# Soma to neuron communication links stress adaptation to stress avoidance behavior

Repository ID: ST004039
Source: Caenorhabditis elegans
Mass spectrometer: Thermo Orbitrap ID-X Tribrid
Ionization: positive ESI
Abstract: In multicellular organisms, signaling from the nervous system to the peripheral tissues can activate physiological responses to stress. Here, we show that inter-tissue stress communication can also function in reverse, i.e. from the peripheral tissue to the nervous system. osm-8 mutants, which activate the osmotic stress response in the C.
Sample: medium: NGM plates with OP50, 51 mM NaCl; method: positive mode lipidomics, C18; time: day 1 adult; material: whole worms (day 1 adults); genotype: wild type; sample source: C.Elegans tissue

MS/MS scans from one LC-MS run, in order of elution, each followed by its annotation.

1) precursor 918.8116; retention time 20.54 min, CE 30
97.101; 10% <C7H13+>
102.128; 100%
103.131; 13%
109.101; 15% <C8H13+>
111.117; 9% <C8H15+>
121.101; 10% <C9H13+>
123.117; 13% <C9H15+>
353.306; 7%
603.534; 27% <C39H71O4+>
605.519; 30%
617.548; 33% <C40H73O4+>
618.560; 7%
619.536; 9%
633.547; 14%
Annotation: The ion is C57H108NO7+. Likely class: Glycerolipids. Confidence 0.97.

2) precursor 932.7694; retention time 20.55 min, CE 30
105.069; 62% <C8H9+>
107.086; 55% <C8H11+>
109.101; 78% <C8H13+>
117.070; 42% <C9H9+>
119.085; 91% <C9H11+>
121.101; 69% <C9H13+>
123.117; 37% <C9H15+>
131.086; 64% <C10H11+>
133.101; 61% <C10H13+>
135.117; 47% <C10H15+>
147.116; 34% <C11H15+>
159.117; 40% <C12H15+>
173.133; 37% <C13H17+>
201.164; 56% <C15H21+>
203.180; 41%
327.291; 49% <C23H37N+•>
353.307; 52% <C25H39N+•>
611.505; 50% <C43H65NO+•>
613.519; 100% <C40H69O4+>
617.552; 95% <C43H71NO+•>
619.532; 78% <C42H69NO2+•>
633.550; 59%
Annotation: The ion is C60H102NO6+. Likely class: Glycerolipids. Confidence 0.99.

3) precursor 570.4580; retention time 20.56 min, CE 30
88.112; 17%
89.059; 100% <C4H9O2+>
133.086; 97% <C6H13O3+>
177.112; 22% <C8H17O4+>
207.844; 9%
224.269; 9%
366.983; 11%
371.229; 22%
386.784; 9%
Annotation: C29H64NO9+; most likely C29H60O9 as [M+NH4]+. No structure assigned. Likely class: Organooxygen compounds. Confidence 0.93.
Ranked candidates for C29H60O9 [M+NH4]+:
0.26 CCCCCCCCCCCC(C)OCCOCCOCCOCCOCCOCCOCCOCCO
0.14 CCCCCCCCCCCCCOCCOCCOCCOCCOCCOCCOCCOCCO
0.04 CCCCCCCCCCC(CC)OCCOCCOCCOCCOCCOCCOCCOCCO (in silico)
0.03 CCCCCCC(CCCCCC)OCCOCCOCCOCCOCCOCCOCCOCCO (in silico)
0.53 not listed

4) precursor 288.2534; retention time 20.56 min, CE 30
88.076; 36% <C4H10NO+>
106.086; 100% <C4H12NO2+>
225.159; 12%
227.200; 23% <C14H27O2+ (loss of C2H7NO)>
Annotation: [M+H]+ of C16H33NO3: Lauryl diethanolamide, CCCCCCCCCCCC(=O)N(CCO)CCO, or an isomer much like it. Likely class: Fatty Acyls. Confidence 0.99.
Ranked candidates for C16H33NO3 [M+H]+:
0.16 Lauryl diethanolamide, CCCCCCCCCCCC(=O)N(CCO)CCO
0.84 not listed

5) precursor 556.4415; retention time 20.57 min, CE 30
80.047; 15%
88.112; 41%
89.060; 99% <C4H9O2+>
102.128; 30%
133.086; 100% <C6H13O3+>
137.153; 15%
177.112; 29% <C8H17O4+>
188.969; 18%
355.107; 17%
Annotation: The ion is C28H62NO9+. Likely class: Organooxygen compounds. Confidence 1.00.

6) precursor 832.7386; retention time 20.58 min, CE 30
95.085; 100% <C7H11+>
97.101; 44% <C7H13+>
109.101; 67% <C8H13+>
121.101; 41% <C9H13+>
123.117; 40% <C9H15+>
135.116; 41% <C10H15+>
534.460; 62%
535.466; 82%
536.476; 75%
537.479; 74%
547.469; 34%
548.475; 52%
549.479; 61%
550.490; 30%
561.485; 31%
562.492; 72%
563.493; 74%
574.492; 68%
575.496; 80%
577.510; 41%
588.506; 37%
589.509; 54%
Annotation: Lipid: TG 49:3 (C52H94O6, [M+NH4]+).

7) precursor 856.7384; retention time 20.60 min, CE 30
91.054; 25% <C7H7+>
93.070; 21% <C7H9+>
95.085; 54% <C7H11+>
109.101; 30% <C8H13+>
117.070; 21% <C9H9+>
119.085; 24% <C9H11+>
121.101; 28% <C9H13+>
131.085; 27% <C10H11+>
133.101; 22% <C10H13+>
145.101; 18% <C11H13+>
147.117; 18% <C11H15+>
159.116; 18% <C12H15+>
161.132; 24% <C12H17+>
173.132; 18% <C13H17+>
201.163; 26% <C15H21+>
313.272; 19%
535.473; 22% <C37H61NO+•>
537.488; 100% <C34H65O4+>
563.503; 37% <C36H67O4+>
571.472; 23% <C37H63O4+>
583.473; 24% <C38H63O4+>
611.502; 19% <C40H67O4+>
Annotation: The ion is C54H98NO6+. Likely class: Glycerolipids. Confidence 0.99.

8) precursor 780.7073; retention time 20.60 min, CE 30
83.086; 10% <C6H11+>
85.101; 10% <C6H13+>
95.085; 24% <C7H11+>
97.101; 12% <C7H13+>
109.101; 19% <C8H13+>
111.116; 8% <C8H15+>
121.101; 7% <C9H13+>
123.117; 10% <C9H15+>
135.117; 7% <C10H15+>
137.132; 7% <C10H17+>
211.206; 13% <C14H27O+>
467.409; 6% <C29H55O4+>
493.426; 7%
495.441; 60% <C31H59O4+>
507.441; 19% <C32H59O4+>
521.456; 18% <C33H61O4+>
523.472; 6% <C33H63O4+>
535.472; 100% <C34H63O4+>
536.475; 6%
537.486; 6% <C34H65O4+>
549.487; 10% <C35H65O4+>
563.503; 20% <C36H67O4+>
Annotation: Lipid: TG 45:1 (C48H90O6, [M+NH4]+).

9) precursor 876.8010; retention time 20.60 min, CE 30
95.086; 20% <C7H11+>
97.102; 11% <C7H13+>
102.128; 91%
109.100; 15% <C8H13+>
135.117; 11% <C10H15+>
154.094; 9%
267.212; 9%
575.509; 19%
589.517; 100% <C38H69O4+>
603.852; 10%
Annotation: The ion is C55H106NO6+. Likely class: Glycerolipids. Confidence 0.96.

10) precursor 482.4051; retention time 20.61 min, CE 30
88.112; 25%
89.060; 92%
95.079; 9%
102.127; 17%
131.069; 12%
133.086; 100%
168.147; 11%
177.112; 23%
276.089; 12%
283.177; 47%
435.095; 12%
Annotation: The ion is C25H56NO7+. Likely class: Organooxygen compounds. Confidence 0.98.

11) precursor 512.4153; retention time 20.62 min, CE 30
59.922; 15%
72.070; 14%
88.112; 15%
89.060; 79% <C4H9O2+>
102.128; 22%
132.886; 12%
133.086; 100% <C6H13O3+>
177.112; 18% <C8H17O4+>
327.203; 28%
Annotation: The ion is C26H58NO8+. Likely class: Organooxygen compounds. Confidence 0.99.

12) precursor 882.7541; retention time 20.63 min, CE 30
93.070; 15% <C7H9+>
95.085; 34% <C7H11+>
97.101; 12% <C7H13+>
105.070; 13% <C8H9+>
107.085; 12% <C8H11+>
109.101; 21% <C8H13+>
117.070; 15% <C9H9+>
119.085; 15% <C9H11+>
121.101; 19% <C9H13+>
123.117; 11% <C9H15+>
131.085; 21% <C10H11+>
133.101; 12% <C10H13+>
135.117; 16% <C10H15+>
145.101; 14% <C11H13+>
159.117; 13% <C12H15+>
201.164; 29% <C15H21+>
267.211; 14% <C20H27+>
313.274; 18% <C19H37O3+>
325.273; 19% <C20H37O3+>
563.503; 100% <C36H67O4+>
597.488; 18% <C39H65O4+>
609.488; 14% <C40H65O4+>
Annotation: Level 3: TG 53:6 | C56H96O6 | [M+NH4]+.

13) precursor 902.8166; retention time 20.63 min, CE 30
102.128; 100%
175.903; 5%
589.520; 15% <C38H69O4+>
591.534; 8% <C38H71O4+>
603.538; 8%
617.549; 9% <C40H73O4+>
Annotation: The ion is C57H108NO6+. Likely class: Glycerolipids. Confidence 0.90.

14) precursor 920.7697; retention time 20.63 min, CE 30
97.101; 24% <C7H13+>
102.127; 28%
105.070; 22% <C8H9+>
107.086; 39% <C8H11+>
109.101; 40% <C8H13+>
119.086; 33% <C9H11+>
121.101; 45% <C9H13+>
123.116; 20% <C9H15+>
131.086; 52% <C10H11+>
133.102; 35% <C10H13+>
135.116; 28% <C10H15+>
145.101; 36% <C11H13+>
147.117; 28% <C11H15+>
159.117; 28% <C12H15+>
163.149; 33% <C12H19+>
185.133; 25% <C14H17+>
201.164; 53% <C15H21+>
339.291; 22% <C24H37N+•>
341.305; 47% <C21H41O3+>
601.517; 100% <C39H69O4+>
605.548; 37% <C39H73O4+>
621.551; 21%
Annotation: The ion is C59H102NO6+. Likely class: Glycerolipids. Confidence 1.00.

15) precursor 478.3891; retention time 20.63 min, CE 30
88.112; 100% <C5H14N+>
102.128; 3%
Annotation: The ion is C29H52NO4+. Likely class: Steroids and steroid derivatives. Confidence 0.92.

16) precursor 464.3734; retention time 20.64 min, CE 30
56.990; 18%
74.096; 100% <C4H12N+>
88.112; 71% <C5H14N+>
102.127; 37% <C6H16N+>
Annotation: The ion is C28H50NO4+. Confidence 0.98.

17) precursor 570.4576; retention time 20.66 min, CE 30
88.112; 30%
89.060; 100% <C4H9O2+>
133.086; 86% <C6H13O3+>
177.112; 21% <C8H17O4+>
371.226; 24% <C16H35O9+>
Annotation: The ion is C29H64NO9+. Likely class: Organooxygen compounds. Confidence 0.97.

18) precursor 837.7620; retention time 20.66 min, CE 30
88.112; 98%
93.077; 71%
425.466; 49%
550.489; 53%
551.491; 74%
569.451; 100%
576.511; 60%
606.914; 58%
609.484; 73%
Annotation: Not annotated.

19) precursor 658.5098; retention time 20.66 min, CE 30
88.112; 15%
89.060; 100% <C4H9O2+>
102.128; 27%
133.086; 99% <C6H13O3+>
177.112; 32% <C8H17O4+>
318.674; 14%
459.277; 15%
Annotation: The ion is C33H72NO11+. Likely class: Organooxygen compounds. Confidence 0.97.

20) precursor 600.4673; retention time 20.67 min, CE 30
82.057; 17%
88.112; 27%
89.060; 96% <C4H9O2+>
102.127; 26%
133.086; 100% <C6H13O3+>
177.112; 31% <C8H17O4+>
193.101; 18% <C15H13+>
196.078; 16%
288.297; 17%
309.900; 20%
Annotation: The ion is C30H66NO10+. Likely class: Organooxygen compounds. Confidence 0.99.

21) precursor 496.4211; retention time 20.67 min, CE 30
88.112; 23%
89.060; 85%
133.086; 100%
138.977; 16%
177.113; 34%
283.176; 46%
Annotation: The ion is C26H58NO7+. Likely class: Organooxygen compounds. Confidence 0.92.

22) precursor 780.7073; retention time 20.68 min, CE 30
83.085; 4% <C6H11+>
95.085; 10% <C7H11+>
97.101; 6% <C7H13+>
109.101; 6% <C8H13+>
111.117; 5% <C8H15+>
123.117; 5% <C9H15+>
137.132; 4%
495.441; 5% <C31H59O4+>
523.472; 100% <C33H63O4+>
524.476; 7%
551.503; 5% <C35H67O4+>
Annotation: Best ion formula, uncertain: C48H94NO6+.

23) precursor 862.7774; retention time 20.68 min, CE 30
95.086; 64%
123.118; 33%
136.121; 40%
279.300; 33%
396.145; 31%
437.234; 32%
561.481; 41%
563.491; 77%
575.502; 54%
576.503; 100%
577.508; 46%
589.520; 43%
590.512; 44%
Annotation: Not annotated.

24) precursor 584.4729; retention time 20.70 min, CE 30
88.112; 34%
89.060; 85% <C4H9O2+>
133.086; 100% <C6H13O3+>
177.112; 30% <C8H17O4+>
218.950; 20%
275.803; 22%
307.683; 23%
371.228; 26%
Annotation: The ion is C30H66NO9+. Likely class: Organooxygen compounds. Confidence 0.97.

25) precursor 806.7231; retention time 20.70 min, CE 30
85.101; 3%
95.085; 21% <C7H11+>
97.101; 12% <C7H13+>
109.101; 15% <C8H13+>
111.117; 10% <C8H15+>
121.101; 4% <C9H13+>
123.117; 10% <C9H15+>
125.132; 4%
135.117; 5% <C10H15+>
137.132; 6% <C10H17+>
251.237; 4% <C17H31O+>
509.456; 19% <C32H61O4+>
521.457; 10%
522.460; 4%
523.471; 37% <C33H63O4+>
535.473; 13% <C34H63O4+>
537.488; 8% <C34H65O4+>
549.488; 100% <C35H65O4+>
550.491; 12%
551.502; 7% <C35H67O4+>
563.503; 20% <C36H67O4+>
577.516; 5%
Annotation: C50H96NO6+; most likely C50H92O6 as [M+NH4]+. No structure assigned. Likely class: Glycerolipids. Confidence 1.00.
